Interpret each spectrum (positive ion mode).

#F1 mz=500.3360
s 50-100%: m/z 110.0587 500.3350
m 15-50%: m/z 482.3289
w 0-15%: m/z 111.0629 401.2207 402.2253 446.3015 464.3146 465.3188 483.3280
Ion C30H46NO5+, likely [M+H]+ of C30H45NO5; structure open. Observed at 19.9 min.
Fragment ions: m/z 500.3350 C30H46NO5+ precursor | m/z 464.3146 C30H42NO3+ (2 H2O lost) | m/z 446.3015 C30H40NO2+ (3 H2O lost) | m/z 110.0587 C6H8NO+

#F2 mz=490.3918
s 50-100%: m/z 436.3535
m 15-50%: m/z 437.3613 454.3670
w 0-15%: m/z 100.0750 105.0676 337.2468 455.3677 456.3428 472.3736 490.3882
Ion C30H52NO4+, likely [M+H]+ of C30H51NO4; structure open. Class: Steroids and steroid derivatives. Observed at 20.1 min.
Candidates for C30H51NO4 [M+H]+, with the chance of each: 44% CC(CCC(=O)NC1CCCCC1)C1CCC2C3C(O)CC4CC(O)CCC4(C)C3CC(O)C12C | 5% CC(CCC(=O)NC1CCCCC1)C1CCC2C3C(O)C(O)C4CC(O)CCC4(C)C3CCC12C (in silico) | 4% CC1CCCN(C(=O)CCC(C)C2CCC3C4C(O)CC5CC(O)CCC5(C)C4CC(O)C23C)C1 | 47% something else
Fragment ions: m/z 490.3882 C30H52NO4+ precursor | m/z 472.3736 C30H50NO3+ (H2O lost) | m/z 456.3428 C29H46NO3+ (CH6O lost) | m/z 454.3670 C30H48NO2+ (2 H2O lost) | m/z 437.3613 C27H49O4+ (C3H3N lost) | m/z 436.3535 C30H46NO+ (3 H2O lost) | m/z 100.0750 C5H10NO+

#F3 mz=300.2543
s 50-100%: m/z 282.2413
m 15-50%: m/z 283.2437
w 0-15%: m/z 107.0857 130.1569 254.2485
Ion C17H34NO3+, likely [M+H]+ of C17H33NO3; structure open. Observed at 20.1 min.
Fragment ions: m/z 282.2413 C17H32NO2+ (H2O lost) | m/z 254.2485 C16H32NO+ (CH2O2 lost)

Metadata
MS platform: micrOTOF-Q II
Preparation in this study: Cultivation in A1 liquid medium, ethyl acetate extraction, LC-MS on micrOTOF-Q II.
Run type: medium control
Material: bacterial culture extract
Extract: ethyl acetate
Medium: A1 liquid medium
Method: micrOTOF-Q II
Dataset: Marine Bacteria from Sao / Brazil
Repository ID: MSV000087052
